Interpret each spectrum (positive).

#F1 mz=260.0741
65.0165 = 1
81.0340 = 1 C5H5O+
86.9091 = 1
97.0292 = 5 C5H5O2+
98.0220 = 5 C2H5NNaO2+
98.9845 = 1
104.1076 = 3 C5H14NO+
110.0219 = 1
112.0399 = 1 C5H6NO2+
113.0211 = 1 C3H6NaO3+
116.0705 = 1
124.9231 = 2
128.0711 = 2 C6H10NO2+
140.0323 = 23 C4H7NNaO3+
143.0320 = 25 C4H8NaO4+
143.0580 = 4
154.0499 = 1
162.0530 = 5
166.0498 = 2 C8H8NO3+ (H7NaO4 lost)
167.0320 = 2 C6H8NaO4+ (C2H7NO3 lost)
168.0648 = 2 C6H11NNaO3+ (C2H4O4 lost)
170.0433 = 4 C5H9NNaO4+ (C3H6O3 lost)
173.0435 = 2 C5H10NaO5+ (C3H5NO2 lost)
180.0639 = 4 C7H11NNaO3+ (CH4O4 lost)
194.0453 = 3
198.0743 = 6 C7H13NNaO4+ (CH2O3 lost)
198.9744 = 1
200.0556 = 2 C8H10NO5+ (H5NaO2 lost)
202.8871 = 2
212.0560 = 4
214.0711 = 1
216.0857 = 2 C7H15NNaO5+ (CO2 lost)
224.0536 = 10
242.0644 = 17 C8H13NNaO6+ (H2O lost)
242.1031 = 3
260.0749 = 100 C8H15NNaO7+ precursor
Annotation: Likely formula C8H15NO7 ([M+Na]+, ion C8H15NNaO7+). Retention time: 1.4 min.

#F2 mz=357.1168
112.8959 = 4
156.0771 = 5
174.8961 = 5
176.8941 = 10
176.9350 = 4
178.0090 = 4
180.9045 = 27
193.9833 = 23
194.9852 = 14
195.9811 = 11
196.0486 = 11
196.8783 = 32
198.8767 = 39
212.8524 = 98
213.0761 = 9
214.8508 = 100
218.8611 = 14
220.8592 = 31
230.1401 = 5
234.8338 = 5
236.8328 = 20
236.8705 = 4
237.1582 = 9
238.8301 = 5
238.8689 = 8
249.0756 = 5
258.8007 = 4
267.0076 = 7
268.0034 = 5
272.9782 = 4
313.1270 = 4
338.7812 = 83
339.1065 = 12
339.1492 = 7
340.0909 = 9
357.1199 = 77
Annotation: No annotation. Retention time: 1.4 min.

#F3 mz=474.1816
73.0292 = 3
162.0768 = 3
168.0659 = 6 C8H10NO3+
169.0500 = 2
174.0766 = 10 C7H12NO4+
180.9049 = 3
196.8783 = 15
198.0764 = 7 C9H12NO4+
198.8764 = 2
212.8524 = 15
214.8510 = 3
228.0866 = 3
258.0977 = 3
276.1083 = 6 C11H18NO7+
288.1083 = 4
294.1197 = 13 C11H20NO8+
306.1192 = 18 C12H20NO8+
312.1079 = 2
320.8090 = 20
324.1298 = 27 C12H22NO9+
330.1184 = 5
336.7826 = 14
338.8187 = 3
342.1434 = 3
354.7948 = 3
402.1419 = 3
420.1515 = 28 C17H26NO11+ (3 H2O lost)
438.1622 = 81 C17H28NO12+ (2 H2O lost)
438.7327 = 4
456.1724 = 100 C17H30NO13+ (H2O lost)
474.1828 = 94 C17H32NO14+ precursor
Annotation: Likely formula C17H31NO14 ([M+H]+, ion C17H32NO14+). Retention time: 1.4 min.

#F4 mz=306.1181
69.0342 = 3 C4H5O+
72.0451 = 2 C3H6NO+
81.0342 = 3 C5H5O+
84.0451 = 3 C4H6NO+
85.0291 = 4 C4H5O2+
96.0450 = 4 C5H6NO+
97.0290 = 7 C5H5O2+
99.0446 = 2 C5H7O2+
110.0606 = 2 C6H8NO+
115.0394 = 2 C5H7O3+
126.0554 = 5 C6H8NO2+
127.0394 = 7 C6H7O3+
138.0553 = 5 C7H8NO2+
140.0711 = 3 C7H10NO2+
144.0659 = 14 C6H10NO3+
145.0498 = 2 C6H9O4+
150.0553 = 3 C8H8NO2+
156.0658 = 10 C7H10NO3+
158.0818 = 2 C7H12NO3+
162.0558 = 2 C9H8NO2+
162.0764 = 25 C6H12NO4+
168.0659 = 2 C8H10NO3+
174.0765 = 36 C7H12NO4+
180.0660 = 2
186.0765 = 3 C8H12NO4+
192.0659 = 2
198.0762 = 3 C9H12NO4+
214.9486 = 2
216.0869 = 3 C9H14NO5+ (C3H6O3 lost)
222.0766 = 3 C11H12NO4+ (CH8O4 lost)
228.0874 = 2 C10H14NO5+ (C2H6O3 lost)
240.0871 = 28 C11H14NO5+ (CH6O3 lost)
252.0870 = 2 C12H14NO5+ (3 H2O lost)
270.0977 = 7 C12H16NO6+ (2 H2O lost)
288.1083 = 48 C12H18NO7+ (H2O lost)
306.1187 = 100 C12H20NO8+ precursor
Annotation: Composition C12H20NO8+; not identified further. Retention time: 1.4 min.

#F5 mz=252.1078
70.0660 = 3
90.0556 = 20 C3H8NO2+
97.0291 = 6 C5H5O2+
102.0556 = 16 C4H8NO2+
110.0720 = 2
126.0555 = 6 C6H8NO2+
127.0394 = 4 C6H7O3+
138.0554 = 2
143.0581 = 3
156.0655 = 3
156.0776 = 7
168.0659 = 6 C8H10NO3+ (CH8O4 lost)
170.0817 = 4 C8H12NO3+ (CH6O4 lost)
188.0923 = 15 C8H14NO4+ (CH2O2 + H2O lost)
198.0766 = 5 C9H12NO4+ (3 H2O lost)
206.1057 = 2
216.0873 = 63 C9H14NO5+ (2 H2O lost)
234.0979 = 100 C9H16NO6+ (H2O lost)
235.1233 = 3
252.1081 = 18 C9H18NO7+ precursor
Annotation: Likely formula C9H17NO7 ([M+H]+, ion C9H18NO7+). Retention time: 1.4 min.
Possible structures for C9H17NO7 [M+H]+ (probability): N-(1-Deoxy-1-fructosyl)alanine, CC(NCC1(O)OC(CO)C(O)C1O)C(=O)O, p=21%; N-(1-deoxy-fructopyranos-1-yl)-alanine betaine, CC(NCC1(O)OCC(O)C(O)C1O)C(=O)O, p=16%; CC(NC(C=O)C(O)C(O)C(O)CO)C(=O)O, p=14%; CC(NCC(=O)C(O)C(O)C(O)CO)C(=O)O, p=4%; other, p=45%

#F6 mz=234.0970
56.0503 = 5 C3H6N+
69.0342 = 4 C4H5O+
74.0608 = 9 C3H8NO+
84.0451 = 3
85.0291 = 5 C4H5O2+
86.0607 = 4
90.0556 = 40 C3H8NO2+
97.0290 = 25 C5H5O2+
99.0446 = 3
102.0555 = 51 C4H8NO2+
112.0398 = 2
122.0604 = 3
126.0554 = 5 C6H8NO2+
127.0393 = 13 C6H7O3+
128.0709 = 2
132.0658 = 3
143.0580 = 16
145.0498 = 3
152.0709 = 3
156.0657 = 4 C7H10NO3+ (C2H6O3 lost)
161.0685 = 8
168.0659 = 13 C8H10NO3+ (CH6O3 lost)
170.0815 = 18 C8H12NO3+ (CH2O2 + H2O lost)
174.0765 = 5 C7H12NO4+ (C2H4O2 lost)
188.0920 = 42 C8H14NO4+ (CH2O2 lost)
198.0765 = 4
206.1027 = 3
216.0870 = 100 C9H14NO5+ (H2O lost)
216.1220 = 19
217.0894 = 2
234.0977 = 61 C9H16NO6+ precursor
Annotation: Composition C9H16NO6+; not identified further. Class: Carboxylic acids and derivatives. Retention time: 1.4 min.

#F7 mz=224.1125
62.0608 = 8 C2H8NO+
74.0608 = 21 C3H8NO+
86.0608 = 23 C4H8NO+
97.0290 = 5 C5H5O2+
98.0608 = 2 C5H8NO+
126.0555 = 2 C6H8NO2+ (C2H10O4 lost)
128.0711 = 6 C6H10NO2+ (C2H8O4 lost)
158.0816 = 16 C7H12NO3+ (CH6O3 lost)
170.0816 = 6 C8H12NO3+ (3 H2O lost)
188.0922 = 46 C8H14NO4+ (2 H2O lost)
206.1028 = 100 C8H16NO5+ (H2O lost)
207.1063 = 4
224.1136 = 10 C8H18NO6+ precursor
Annotation: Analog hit: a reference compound | CC(NC(C=O)C(O)C(O)C(O)CO)C(O)O | [M+H]+ | delta -30.0106 | -CH2O. Likely C8H17NO6, observed as [M+H]+. Retention time: 1.4 min.

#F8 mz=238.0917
60.0452 = 6 C2H6NO+
69.0343 = 2
76.0400 = 37 C2H6NO2+
81.0342 = 8 C5H5O+
85.0291 = 3
88.0400 = 57 C3H6NO2+
95.0610 = 10
96.0450 = 2
97.0290 = 29 C5H5O2+
99.0447 = 3
106.0503 = 3
108.0561 = 4
117.0550 = 2
118.0504 = 3
126.0553 = 3
127.0394 = 10 C6H7O3+
130.0502 = 3
142.0503 = 3
143.0584 = 2
145.0498 = 4
154.0502 = 10 C7H8NO3+ (CH8O4 lost)
156.0658 = 6 C7H10NO3+ (CH6O4 lost)
174.0766 = 10 C7H12NO4+ (CH2O2 + H2O lost)
184.0610 = 3
190.0979 = 30
192.0859 = 2
194.0927 = 3
195.0033 = 5
202.0714 = 100 C8H12NO5+ (2 H2O lost)
202.0949 = 4
203.0749 = 2
220.0823 = 84 C8H14NO6+ (H2O lost)
220.1111 = 8
220.1165 = 8
221.0851 = 2
Annotation: Likely formula C8H15NO7 ([M+H]+, ion C8H16NO7+). Retention time: 1.4 min.

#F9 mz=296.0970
86.0972 = 18 C5H12N+
88.0400 = 4
97.0291 = 6 C5H5O2+
104.1076 = 100 C5H14NO+
116.0347 = 2
127.0394 = 5 C6H7O3+
128.0347 = 3
134.0196 = 10
134.0452 = 22 C4H8NO4+
143.0583 = 4
146.0452 = 13 C5H8NO4+
170.0828 = 2
176.8945 = 3
194.0454 = 5 C9H8NO4+
198.8767 = 8
201.0761 = 4 C9H13O5+ (CH5NO4 lost)
212.0560 = 17 C9H10NO5+ (CH8O4 lost)
213.0770 = 5
214.0715 = 2
231.0872 = 4
232.0822 = 6 C9H14NO6+ (CH2O2 + H2O lost)
236.9932 = 36
242.0665 = 3
242.1021 = 2
260.0770 = 41 C10H14NO7+ (2 H2O lost)
260.1113 = 3
278.0879 = 22 C10H16NO8+ (H2O lost)
278.1235 = 10
Annotation: Likely formula C10H17NO9 ([M+H]+, ion C10H18NO9+). Retention time: 1.4 min.

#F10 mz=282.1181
74.0608 = 4
81.0342 = 7 C5H5O+
95.0610 = 8
97.0291 = 4
102.0556 = 4
117.0552 = 3
118.0866 = 5 C5H12NO2+
120.0037 = 25
120.0660 = 14 C4H10NO3+
127.0395 = 3
132.0660 = 14 C5H10NO3+
138.0555 = 3
139.0394 = 9 C7H7O3+
144.0660 = 7 C6H10NO3+
150.0766 = 7 C5H12NO4+
156.0658 = 6 C7H10NO3+
168.0659 = 45 C8H10NO3+
174.0769 = 3
180.0656 = 3
180.9046 = 3
186.0766 = 13 C8H12NO4+ (C2H8O4 lost)
190.0978 = 16
192.0248 = 5
198.0764 = 8 C9H12NO4+ (CH8O4 lost)
199.0605 = 5 C9H11O5+ (CH9NO3 lost)
210.0764 = 5 C10H12NO4+ (H8O4 lost)
217.0712 = 6 C9H13O6+ (CH7NO2 lost)
218.1037 = 4 C9H16NO5+ (CH2O2 + H2O lost)
220.1096 = 3
228.0874 = 11 C10H14NO5+ (3 H2O lost)
236.1142 = 3
238.1194 = 5
246.0978 = 42 C10H16NO6+ (2 H2O lost)
264.1083 = 100 C10H18NO7+ (H2O lost)
265.1112 = 4
282.1197 = 58 C10H20NO8+ precursor
Annotation: Likely formula C10H19NO8 ([M+H]+, ion C10H20NO8+). Retention time: 1.4 min.

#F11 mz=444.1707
57.0343 = 2
73.0292 = 8 C3H5O2+
115.0396 = 3
127.0394 = 2
132.0656 = 3
139.0392 = 5 C7H7O3+
144.0662 = 2
162.0765 = 5 C6H12NO4+
168.0660 = 24 C8H10NO3+
174.0766 = 8 C7H12NO4+
186.0763 = 4
190.0982 = 2
198.0765 = 3
199.0609 = 3
210.0766 = 2
211.0618 = 2
228.0874 = 4 C10H14NO5+
240.0874 = 4
246.0977 = 4 C10H16NO6+
247.0811 = 2
258.0979 = 10
264.1085 = 11 C10H18NO7+
276.1087 = 32 C11H18NO7+
282.1230 = 2
294.1194 = 81 C11H20NO8+
312.1324 = 12
330.1205 = 6 C14H20NO8+
348.1298 = 2
372.1304 = 3
390.1406 = 22 C16H24NO10+ (3 H2O lost)
408.1516 = 78 C16H26NO11+ (2 H2O lost)
426.1620 = 100 C16H28NO12+ (H2O lost)
444.1722 = 67 C16H30NO13+ precursor
Annotation: Likely formula C16H29NO13 ([M+H]+, ion C16H30NO13+). Retention time: 1.4 min.

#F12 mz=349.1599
70.0659 = 1 C4H8N+
81.0340 = 1 C5H5O+
84.0815 = 3 C5H10N+
90.0557 = 1 C3H8NO2+
98.0971 = 4 C6H12N+
104.1078 = 1 C5H14NO+
105.1112 = 1
110.0607 = 1 C6H8NO+
111.0447 = 2 C6H7O2+
128.0711 = 1 C6H10NO2+
129.1028 = 1 C6H13N2O+
130.0866 = 1 C6H12NO2+
142.0867 = 13 C7H12NO2+
144.1019 = 1 C7H14NO2+
164.1075 = 1 C10H14NO+
176.1077 = 1 C11H14NO+
186.0765 = 7 C8H12NO4+
187.1086 = 1 C8H15N2O3+
187.1450 = 1 C9H19N2O2+
188.0920 = 3 C8H14NO4+
194.1185 = 1 C11H16NO2+
212.1294 = 1 C11H18NO3+
212.8525 = 12
216.1235 = 1 C10H18NO4+
218.0433 = 3 C8H10O7+•
241.1190 = 1 C11H17N2O4+
258.1226 = 1
259.1293 = 16 C11H19N2O5+ (C3H6O3 lost)
274.1287 = 1
283.1296 = 6 C13H19N2O5+ (CH6O3 lost)
301.1096 = 1
313.1413 = 2 C14H21N2O6+ (2 H2O lost)
331.1212 = 1
331.1597 = 2
332.1339 = 1
349.1626 = 100 C14H25N2O8+ precursor
Annotation: Composition C14H25N2O8+; not identified further. Another ion of the same compound would help confirm this. Retention time: 1.4 min.

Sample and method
Source given for the study: cereal vinegar sediment (food)
Acquired on: Q Exactive HF-X
Method: positive mode, HSS T3, Q Exactive HF-X
Material: cereal vinegar sediment
Extract: 80% methanol
Title: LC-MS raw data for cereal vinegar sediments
Tags: cereal vinegar sediment, LC-MS
Accession: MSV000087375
